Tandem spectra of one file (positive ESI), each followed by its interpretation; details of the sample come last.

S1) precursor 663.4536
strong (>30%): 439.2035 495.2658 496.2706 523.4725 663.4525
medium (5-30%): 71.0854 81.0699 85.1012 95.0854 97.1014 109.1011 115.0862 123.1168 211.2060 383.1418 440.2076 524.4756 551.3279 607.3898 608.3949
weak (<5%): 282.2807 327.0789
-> The ion is C42H64O4P+. Class: Organic phosphoric acids and derivatives. (p = 0.94). Eluted at 1349 s.
Fragment ions: m/z 71.0854 C5H11+; m/z 81.0699 C6H9+; m/z 85.1012 C6H13+; m/z 95.0854 C7H11+; m/z 97.1014 C7H13+; m/z 109.1011 C8H13+; m/z 123.1168 C9H15+; m/z 211.2060 C14H27O+; m/z 383.1418 C22H24O4P+; m/z 439.2035 C26H32O4P+; m/z 495.2658 C30H40O4P+; m/z 551.3279 C34H48O4P+; m/z 607.3898 C38H56O4P+ (C4H8 lost); m/z 663.4525 precursor

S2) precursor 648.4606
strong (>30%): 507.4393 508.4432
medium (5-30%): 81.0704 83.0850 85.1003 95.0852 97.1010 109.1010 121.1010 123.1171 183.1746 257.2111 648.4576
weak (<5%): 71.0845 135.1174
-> PE 29:1, C34H66NO8P, [M+H]+; phosphatidylethanolamine by its class-specific fragments. Eluted at 1085 s.
Fragment ions: m/z 71.0845 C5H11+; m/z 81.0704 C6H9+; m/z 83.0850 C6H11+; m/z 85.1003 C6H13+; m/z 95.0852 C7H11+; m/z 97.1010 C7H13+; m/z 109.1010 C8H13+; m/z 121.1010 C9H13+; m/z 123.1171 C9H15+; m/z 135.1174 C10H15+; m/z 183.1746 C12H23O+; m/z 257.2111 C15H29O3+; m/z 507.4393 C32H59O4+; m/z 648.4576 precursor

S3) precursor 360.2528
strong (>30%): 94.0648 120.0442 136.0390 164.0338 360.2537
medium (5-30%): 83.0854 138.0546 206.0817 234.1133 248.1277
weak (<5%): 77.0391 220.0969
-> C22H34NO3+ fits the precursor and fragments; [M+H]+ of C22H33NO3. Structure not assigned. Eluted at 837 s.
Fragment ions: m/z 77.0391 C6H5+; m/z 83.0854 C6H11+; m/z 94.0648 C6H8N+; m/z 120.0442 C7H6NO+; m/z 136.0390 C7H6NO2+; m/z 138.0546 C7H8NO2+; m/z 164.0338 C8H6NO3+; m/z 206.0817 C11H12NO3+; m/z 220.0969 C12H14NO3+; m/z 234.1133 C13H16NO3+; m/z 248.1277 C14H18NO3+; m/z 360.2537 precursor

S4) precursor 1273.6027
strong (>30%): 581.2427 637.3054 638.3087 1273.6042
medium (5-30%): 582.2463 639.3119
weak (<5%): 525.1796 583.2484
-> Not annotated. Eluted at 943 s.

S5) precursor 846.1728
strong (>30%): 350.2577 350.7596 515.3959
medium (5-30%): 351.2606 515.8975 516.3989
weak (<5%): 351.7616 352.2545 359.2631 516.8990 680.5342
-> Not annotated. Eluted at 879 s.

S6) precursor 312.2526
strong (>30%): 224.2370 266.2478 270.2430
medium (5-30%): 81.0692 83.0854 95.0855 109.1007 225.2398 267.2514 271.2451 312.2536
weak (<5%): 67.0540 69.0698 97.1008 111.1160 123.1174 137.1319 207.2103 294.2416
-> Ion C18H34NO3+, likely [M+H]+ of C18H33NO3; structure open. Class: Carboxylic acids and derivatives. (p = 0.75). Eluted at 738 s.
Candidates for C18H33NO3 [M+H]+, with the chance of each: CCCCCCC=CCCCCCCC(NC(C)=O)C(=O)O (in silico), p=0.16; something else, p=0.84
Fragment ions: m/z 81.0692 C6H9+; m/z 83.0854 C6H11+; m/z 95.0855 C7H11+; m/z 97.1008 C7H13+; m/z 109.1007 C8H13+; m/z 123.1174 C9H15+; m/z 224.2370 C15H30N+ (C3H4O3 lost); m/z 266.2478 C17H32NO+ (CH2O2 lost); m/z 270.2430 C16H32NO2+ (C2H2O lost); m/z 312.2536 precursor

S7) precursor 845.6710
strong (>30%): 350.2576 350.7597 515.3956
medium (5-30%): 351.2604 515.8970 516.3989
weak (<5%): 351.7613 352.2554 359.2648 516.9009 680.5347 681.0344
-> Unknown. Eluted at 884 s.

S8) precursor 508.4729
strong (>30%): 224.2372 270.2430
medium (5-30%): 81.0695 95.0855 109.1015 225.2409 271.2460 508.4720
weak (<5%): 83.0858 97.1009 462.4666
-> Tentative composition C32H62NO3+. (p = 0.50). Eluted at 1210 s.
Candidates for C32H63NO4 [M+H-H2O]+, with the chance of each: CCCCCCCCCCCCCCCC(=O)NC(C(=O)O)C(O)CCCCCCCCCCCCC (in silico), p=0.16; something else, p=0.84
Fragment ions: m/z 81.0695 C6H9+; m/z 95.0855 C7H11+; m/z 109.1015 C8H13+; m/z 224.2372 C15H30N+; m/z 270.2430 C16H32NO2+; m/z 508.4720 precursor

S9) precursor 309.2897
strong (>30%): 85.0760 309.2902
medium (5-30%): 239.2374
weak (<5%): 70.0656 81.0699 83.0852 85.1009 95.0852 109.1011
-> Tentative composition C19H37N2O+. (p = 0.80). Eluted at 1021 s.
Fragment ions: m/z 70.0656 C4H8N+; m/z 81.0699 C6H9+; m/z 83.0852 C6H11+; m/z 85.0760 C4H9N2+; m/z 85.1009 C6H13+; m/z 95.0852 C7H11+; m/z 109.1011 C8H13+; m/z 239.2374 C16H31O+ (C3H6N2 lost); m/z 309.2902 precursor

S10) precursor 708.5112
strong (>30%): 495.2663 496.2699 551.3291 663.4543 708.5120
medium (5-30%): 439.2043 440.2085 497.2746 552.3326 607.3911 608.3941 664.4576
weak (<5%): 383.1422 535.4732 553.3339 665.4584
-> Unknown. Eluted at 1348 s.

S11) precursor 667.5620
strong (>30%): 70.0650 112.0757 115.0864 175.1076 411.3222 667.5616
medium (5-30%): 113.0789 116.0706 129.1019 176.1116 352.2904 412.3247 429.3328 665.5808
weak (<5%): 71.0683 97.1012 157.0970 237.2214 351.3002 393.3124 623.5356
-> Ion C39H75N2O6+, likely [M+H]+ of C39H74N2O6; structure open. Class: Carboxylic acids and derivatives. (p = 0.99). Eluted at 1235 s.
Fragment ions: m/z 70.0650 C4H8N+; m/z 112.0757 C6H10NO+; m/z 115.0864 C5H11N2O+; m/z 116.0706 C5H10NO2+; m/z 129.1019 C6H13N2O+; m/z 157.0970 C7H13N2O2+; m/z 175.1076 C7H15N2O3+; m/z 351.3002 C21H39N2O2+; m/z 393.3124 C23H41N2O3+; m/z 411.3222 C23H43N2O4+; m/z 429.3328 C23H45N2O5+; m/z 667.5616 precursor

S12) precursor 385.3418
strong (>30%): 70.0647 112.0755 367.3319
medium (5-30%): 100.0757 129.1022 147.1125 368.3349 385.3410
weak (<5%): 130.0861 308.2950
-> Ion C22H45N2O3+, likely [M+H]+ of C22H44N2O3; structure open. Class: Carboxylic acids and derivatives. (p = 0.95). Eluted at 768 s.
Fragment ions: m/z 70.0647 C4H8N+; m/z 100.0757 C5H10NO+; m/z 112.0755 C6H10NO+; m/z 129.1022 C6H13N2O+; m/z 130.0861 C6H12NO2+; m/z 147.1125 C6H15N2O2+; m/z 308.2950 C20H38NO+ (C2H7NO2 lost); m/z 367.3319 C22H43N2O2+ (H2O lost); m/z 385.3410 precursor

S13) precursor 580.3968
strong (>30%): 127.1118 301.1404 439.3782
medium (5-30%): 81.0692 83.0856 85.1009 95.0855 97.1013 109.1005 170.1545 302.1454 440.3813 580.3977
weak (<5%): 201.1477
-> phosphatidylethanolamine; PE 24:0; C29H58NO8P; [M+H]+. Eluted at 935 s.
Fragment ions: m/z 81.0692 C6H9+; m/z 83.0856 C6H11+; m/z 85.1009 C6H13+; m/z 95.0855 C7H11+; m/z 97.1013 C7H13+; m/z 109.1005 C8H13+; m/z 127.1118 C8H15O+; m/z 170.1545 C10H20NO+; m/z 201.1477 C11H21O3+; m/z 301.1404 C11H26O7P+; m/z 439.3782 C27H51O4+; m/z 580.3977 precursor

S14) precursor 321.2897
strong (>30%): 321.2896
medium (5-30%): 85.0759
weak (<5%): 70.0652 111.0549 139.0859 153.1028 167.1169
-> The ion is C20H37N2O+. (p = 0.98). Eluted at 1003 s.
Fragment ions: m/z 70.0652 C4H8N+; m/z 85.0759 C4H9N2+; m/z 111.0549 C5H7N2O+; m/z 139.0859 C7H11N2O+; m/z 153.1028 C8H13N2O+; m/z 167.1169 C9H15N2O+; m/z 321.2896 precursor

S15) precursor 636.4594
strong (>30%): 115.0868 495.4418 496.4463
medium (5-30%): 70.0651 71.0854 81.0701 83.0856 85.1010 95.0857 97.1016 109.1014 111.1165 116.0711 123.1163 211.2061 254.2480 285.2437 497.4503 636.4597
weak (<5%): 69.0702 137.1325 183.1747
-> phosphatidylethanolamine; PE 28:0; C33H66NO8P; [M+H]+. Eluted at 1111 s.
Fragment ions: m/z 70.0651 C4H8N+; m/z 71.0854 C5H11+; m/z 81.0701 C6H9+; m/z 83.0856 C6H11+; m/z 85.1010 C6H13+; m/z 95.0857 C7H11+; m/z 97.1016 C7H13+; m/z 109.1014 C8H13+; m/z 111.1165 C8H15+; m/z 116.0711 C5H10NO2+; m/z 123.1163 C9H15+; m/z 137.1325 C10H17+; m/z 183.1747 C12H23O+; m/z 211.2061 C14H27O+; m/z 254.2480 C16H32NO+; m/z 495.4418 C31H59O4+; m/z 636.4597 precursor

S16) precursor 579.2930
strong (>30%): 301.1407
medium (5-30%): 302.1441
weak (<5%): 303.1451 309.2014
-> The ion is C32H44NaO8+. (p = 0.91). Eluted at 803 s.
Fragment ions: m/z 301.1407 C16H22NaO4+

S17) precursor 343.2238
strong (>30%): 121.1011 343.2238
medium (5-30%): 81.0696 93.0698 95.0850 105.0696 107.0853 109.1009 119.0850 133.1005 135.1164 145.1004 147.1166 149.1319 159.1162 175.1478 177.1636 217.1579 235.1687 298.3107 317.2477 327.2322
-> Ion C20H32NaO3+, likely [M+Na]+ of C20H32O3; structure open. (p = 0.93). Eluted at 739 s.
Fragment ions: m/z 81.0696 C6H9+; m/z 93.0698 C7H9+; m/z 95.0850 C7H11+; m/z 105.0696 C8H9+; m/z 107.0853 C8H11+; m/z 109.1009 C8H13+; m/z 119.0850 C9H11+; m/z 121.1011 C9H13+; m/z 133.1005 C10H13+; m/z 135.1164 C10H15+; m/z 145.1004 C11H13+; m/z 147.1166 C11H15+; m/z 149.1319 C11H17+; m/z 159.1162 C12H15+; m/z 175.1478 C13H19+; m/z 177.1636 C13H21+; m/z 217.1579 C15H21O+; m/z 235.1687 C15H23O2+; m/z 343.2238 precursor

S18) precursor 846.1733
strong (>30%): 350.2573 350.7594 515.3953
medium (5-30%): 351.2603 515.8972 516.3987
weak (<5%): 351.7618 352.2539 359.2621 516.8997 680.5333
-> No annotation. Eluted at 882 s.

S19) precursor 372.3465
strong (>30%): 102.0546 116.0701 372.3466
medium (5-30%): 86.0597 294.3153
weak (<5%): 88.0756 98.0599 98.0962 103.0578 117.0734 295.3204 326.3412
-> Ion C22H46NO3+, likely [M+H]+ of C22H45NO3; structure open. (p = 0.97). Eluted at 833 s.
Candidates for C22H45NO3 [M+H]+, with the chance of each: CCCCCCCCCCCCCCCCCCNC(C(=O)O)C(C)O, p=0.37; CCCCCCCCCCCCCCCCCC[N+](C)([O-])CCC(=O)O (in silico), p=0.03; something else, p=0.60
Fragment ions: m/z 86.0597 C4H8NO+; m/z 88.0756 C4H10NO+; m/z 102.0546 C4H8NO2+; m/z 116.0701 C5H10NO2+; m/z 294.3153 C20H40N+ (C2H6O3 lost); m/z 326.3412 C21H44NO+ (CH2O2 lost); m/z 372.3466 precursor

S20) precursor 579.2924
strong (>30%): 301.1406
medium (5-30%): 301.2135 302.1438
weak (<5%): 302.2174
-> The ion is C32H44NaO8+. (p = 0.91). Eluted at 770 s.
Fragment ions: m/z 301.1406 C16H22NaO4+; m/z 301.2135 C18H30NaO2+

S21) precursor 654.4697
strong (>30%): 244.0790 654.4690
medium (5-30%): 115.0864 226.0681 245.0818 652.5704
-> Not annotated. Eluted at 994 s.

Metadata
Sample origin: Burkholderia
Mass spectrometer: impact
Medium: LB
Time: 48 h
Extract: ethyl acetate
Study: Burkholderia trimethoprim LB
